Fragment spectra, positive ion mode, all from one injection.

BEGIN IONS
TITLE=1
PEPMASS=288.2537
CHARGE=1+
70.065 5 C4H8N+
88.075 100 C4H10NO+
89.078 4
106.086 77 C4H12NO2+
107.089 3
227.200 65 C14H27O2+
228.204 8
270.242 2 C16H32NO2+
288.253 35 C16H34NO3+ precursor
END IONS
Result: Neutral formula C16H33NO3 ([M+H]+); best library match Lauryl diethanolamide, SMILES CCCCCCCCCCCC(=O)N(CCO)CCO. Branching and double-bond position are not determined by this spectrum. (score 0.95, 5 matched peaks). It comes off at 516 s.

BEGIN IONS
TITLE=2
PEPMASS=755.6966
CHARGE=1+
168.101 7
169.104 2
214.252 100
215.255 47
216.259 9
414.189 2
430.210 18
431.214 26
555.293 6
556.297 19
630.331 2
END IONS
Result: Not annotated. It comes off at 524 s.

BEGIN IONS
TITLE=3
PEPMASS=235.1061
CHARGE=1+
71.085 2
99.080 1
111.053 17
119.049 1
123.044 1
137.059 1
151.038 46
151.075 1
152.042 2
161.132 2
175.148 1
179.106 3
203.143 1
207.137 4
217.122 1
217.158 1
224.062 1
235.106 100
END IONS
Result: No confident match or formula. It comes off at 533 s.

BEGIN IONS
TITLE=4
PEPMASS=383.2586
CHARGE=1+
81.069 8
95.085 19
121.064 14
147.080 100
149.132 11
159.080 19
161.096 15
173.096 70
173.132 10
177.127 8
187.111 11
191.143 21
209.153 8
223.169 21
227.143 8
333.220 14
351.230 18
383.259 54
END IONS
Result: No annotation. It comes off at 542 s.

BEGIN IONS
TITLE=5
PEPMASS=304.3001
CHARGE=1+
58.065 1 C3H8N+
91.054 8 C7H7+
92.057 1
212.237 13 C14H30N+
213.240 2
304.300 100 C21H38N+ precursor
END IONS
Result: [M]+ of C21H38N: Benzododecinium, CCCCCCCCCCCC[N+](C)(C)Cc1ccccc1, or an isomer much like it. Estimated probability 0.93. It comes off at 546 s.
Possible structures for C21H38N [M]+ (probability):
  Benzododecinium, CCCCCCCCCCCC[N+](C)(C)Cc1ccccc1: 0.93
  not listed: 0.07

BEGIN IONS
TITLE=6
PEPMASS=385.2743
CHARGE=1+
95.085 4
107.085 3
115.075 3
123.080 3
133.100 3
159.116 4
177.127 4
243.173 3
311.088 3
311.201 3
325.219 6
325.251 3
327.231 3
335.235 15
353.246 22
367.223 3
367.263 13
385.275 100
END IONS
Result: No annotation. It comes off at 559 s.

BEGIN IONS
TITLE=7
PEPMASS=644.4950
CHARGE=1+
71.086 3
87.044 6 C4H7O2+
89.059 85 C4H9O2+
107.070 7 C4H11O3+
117.054 4
117.091 2
130.087 2
131.070 5 C6H11O3+
133.085 100 C6H13O3+
177.111 28 C8H17O4+
221.139 3
283.174 2
459.277 3
END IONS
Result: C32H70NO11+; most likely C32H66O11 as [M+NH4]+. No structure assigned. Estimated probability 0.89. It comes off at 585 s.
Possible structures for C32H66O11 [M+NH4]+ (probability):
  CCCCCCCCCCCCOCCOCCOCCOCCOCCOCCOCCOCCOCCOCCO: 0.37
  CC(C)CC(C)CC(CC(C)C)OCCOCCOCCOCCOCCOCCOCCOCCOCCOCCO: 0.06
  CCCCCCCCCCC(C)OCCOCCOCCOCCOCCOCCOCCOCCOCCOCCO (in silico): 0.04
  not listed: 0.53

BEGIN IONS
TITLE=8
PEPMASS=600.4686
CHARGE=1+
57.070 3 C4H9+
71.085 8 C5H11+
73.065 3 C4H9O+
85.101 9 C6H13+
87.043 4
89.059 79 C4H9O2+
107.070 5
117.054 18
117.090 3 C6H13O2+
130.086 3
131.070 3
133.085 100 C6H13O3+
177.111 25 C8H17O4+
221.138 3
239.148 3
283.174 3
311.292 2
415.252 4
END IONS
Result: Tentative: Polidocanol (C30H62O10, [M+NH4]+), CCCCCCCCCCCCOCCOCCOCCOCCOCCOCCOCCOCCOCCO, or a close isomer. The spectrum does not place double bonds or branches. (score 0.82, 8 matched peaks). It comes off at 587 s.

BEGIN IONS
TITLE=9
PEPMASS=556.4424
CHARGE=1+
57.070 9 C4H9+
59.049 50 C3H7O+
71.085 7 C5H11+
85.101 8 C6H13+
89.059 75 C4H9O2+
107.070 6 C4H11O3+
115.111 25 C7H15O+
117.054 17 C5H9O3+
117.091 26 C6H13O2+
133.085 100 C6H13O3+
173.153 56 C10H21O2+
177.111 23 C8H17O4+
327.201 7 C14H31O8+
352.408 4
356.892 4
371.225 10 C16H35O9+
469.679 4
513.796 4
END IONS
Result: C28H62NO9+; most likely C28H58O9 as [M+NH4]+. No structure assigned. Estimated probability 0.95. It comes off at 588 s.
Possible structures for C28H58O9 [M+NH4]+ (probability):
  Octaethylene glycol monododecyl ether, CCCCCCCCCCCCOCCOCCOCCOCCOCCOCCOCCOCCO: 0.30
  CCCCCCOCCOCCOCCOCCOCCOCCOCCOCCOCCCCCC: 0.05
  CCCCOCC(C)OCC(C)OCC(C)OCC(C)OCC(C)OCC(C)OCC(C)OCC(C)O: 0.03
  not listed: 0.62

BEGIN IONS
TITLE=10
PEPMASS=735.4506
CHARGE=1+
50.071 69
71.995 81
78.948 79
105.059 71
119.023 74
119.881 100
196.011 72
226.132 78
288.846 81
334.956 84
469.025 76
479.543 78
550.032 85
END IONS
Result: No confident match or formula. It comes off at 595 s.

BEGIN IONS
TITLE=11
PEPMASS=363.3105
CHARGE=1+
57.069 35 C4H9+
59.049 36 C3H7O+
69.069 3
71.085 100 C5H11+
72.088 6
83.085 4
85.101 12 C6H13+
89.059 50
97.101 8 C7H13+
107.070 9 C4H11O3+
111.116 4
113.132 7 C8H17+
117.090 23 C6H13O2+
133.085 39
151.096 10 C6H15O4+
177.112 5
195.122 25 C8H19O5+
196.126 3
END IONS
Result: C20H43O5+; most likely C20H42O5 as [M+H]+. No structure assigned. Estimated probability 0.99. It comes off at 606 s.
Possible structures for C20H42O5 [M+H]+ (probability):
  CCCCC(CC)COCC(C)OCC(C)OCC(C)OCC(C)O: 0.17
  CCCCCCCCOCC(C)OCC(C)OCC(C)OCC(C)O: 0.14
  3,6,9,12-Tetraoxatetracosan-1-ol, CCCCCCCCCCCCOCCOCCOCCOCCO: 0.07
  2-[2-[2-(2-octoxypropoxy)propoxy]propoxy]propan-1-ol, CCCCCCCCOC(C)COC(C)COC(C)COC(C)CO: 0.04
  CCCCC(CC)COC(C)COC(C)COC(C)COC(C)CO: 0.03
  not listed: 0.55

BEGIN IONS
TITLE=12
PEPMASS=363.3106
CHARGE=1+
57.069 29 C4H9+
59.049 26
71.085 79 C5H11+
72.088 5
85.101 16 C6H13+
89.059 100
90.062 4
97.101 5 C7H13+
107.070 17 C4H11O3+
111.116 3 C8H15+
113.132 6 C8H17+
117.090 18 C6H13O2+
133.085 79
134.089 6
151.096 17 C6H15O4+
177.111 11
195.122 55 C8H19O5+
196.126 5
END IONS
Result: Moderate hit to 3,6,9,12-Tetraoxatetracosan-1-ol, C(COCCO)OCCOCCOCCCCCCCCCCCC; C20H42O5 as [M+H]+. The formula is firmer than the structure. Chain, branch and double-bond positions are not determined. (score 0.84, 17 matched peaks). It comes off at 608 s.

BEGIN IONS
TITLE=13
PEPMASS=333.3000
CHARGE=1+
57.070 11 C4H9+
71.085 25 C5H11+
85.101 25 C6H13+
89.059 100
95.085 8 C7H11+
107.070 12 C4H11O3+
121.100 7 C9H13+
133.085 16
133.101 6 C10H13+
135.116 7 C10H15+
147.116 6 C11H15+
149.132 6 C11H17+
151.096 50 C6H15O4+
259.205 5
273.220 8
301.215 18
315.196 6
315.232 7
END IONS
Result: C19H41O4+; most likely C19H40O4 as [M+H]+. No structure assigned. Estimated probability 0.94. It comes off at 626 s.
Possible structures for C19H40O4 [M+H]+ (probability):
  2-[2-(2-tridecoxyethoxy)ethoxy]ethanol, CCCCCCCCCCCCCOCCOCCOCCO: 0.51
  not listed: 0.49

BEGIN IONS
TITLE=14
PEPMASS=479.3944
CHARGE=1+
57.033 3
57.069 32 C4H9+
59.049 41 C3H7O+
66.025 2
69.069 2
71.085 100 C5H11+
83.085 2
89.059 4
92.068 2
97.100 10 C7H13+
99.080 3
111.116 4
113.132 9 C8H17+
115.075 3
117.090 35 C6H13O2+
133.085 4
229.831 2
324.196 2
END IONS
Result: The ion is C26H55O7+. Estimated probability 0.98. It comes off at 635 s.

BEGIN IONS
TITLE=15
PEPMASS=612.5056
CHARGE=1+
57.070 19 C4H9+
59.049 45 C3H7O+
71.085 100 C5H11+
111.936 9
113.132 25 C8H17+
117.090 56 C6H13O2+
125.872 11
152.018 12 C3H6NO6+
152.122 11
336.928 10
359.341 10
384.315 9
473.797 10
573.981 10
END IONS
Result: C32H70NO9+; most likely C32H66O9 as [M+NH4]+. No structure assigned. Estimated probability 0.93. It comes off at 655 s.
Possible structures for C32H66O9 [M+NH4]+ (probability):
  CCCCCCCCOCC(C)OCC(C)OCC(C)OCC(C)OCC(C)OCC(C)OCC(C)OCC(C)O (in silico): 0.11
  CCCCC(CC)COCC(C)OCC(C)OCC(C)OCC(C)OCC(C)OCC(C)OCC(C)OCC(C)O (in silico): 0.05
  not listed: 0.84

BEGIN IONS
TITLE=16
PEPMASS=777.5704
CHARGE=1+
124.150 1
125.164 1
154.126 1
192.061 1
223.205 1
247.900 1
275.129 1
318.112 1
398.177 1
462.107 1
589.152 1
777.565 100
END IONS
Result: Unassigned. It comes off at 675 s.

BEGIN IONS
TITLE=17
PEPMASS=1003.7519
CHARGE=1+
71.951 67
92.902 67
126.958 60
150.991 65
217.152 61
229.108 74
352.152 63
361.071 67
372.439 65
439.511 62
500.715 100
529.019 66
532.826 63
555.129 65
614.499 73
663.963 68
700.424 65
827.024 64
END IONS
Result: No annotation. It comes off at 681 s.

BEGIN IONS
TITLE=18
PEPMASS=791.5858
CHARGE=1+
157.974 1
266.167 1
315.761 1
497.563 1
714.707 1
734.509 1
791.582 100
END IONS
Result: Unknown. It comes off at 688 s.

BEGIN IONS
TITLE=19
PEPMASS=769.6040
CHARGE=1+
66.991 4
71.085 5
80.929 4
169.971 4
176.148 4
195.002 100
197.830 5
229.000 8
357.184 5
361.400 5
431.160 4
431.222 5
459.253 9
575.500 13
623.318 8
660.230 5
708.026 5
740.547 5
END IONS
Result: Unassigned. It comes off at 688 s.

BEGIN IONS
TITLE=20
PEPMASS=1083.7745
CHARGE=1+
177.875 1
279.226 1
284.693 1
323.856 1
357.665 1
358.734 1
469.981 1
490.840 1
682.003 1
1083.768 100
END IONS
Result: Unknown. It comes off at 689 s.

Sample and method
Source given for the study: environmental samples
MS platform: LTQ Orbitrap Elite
Material: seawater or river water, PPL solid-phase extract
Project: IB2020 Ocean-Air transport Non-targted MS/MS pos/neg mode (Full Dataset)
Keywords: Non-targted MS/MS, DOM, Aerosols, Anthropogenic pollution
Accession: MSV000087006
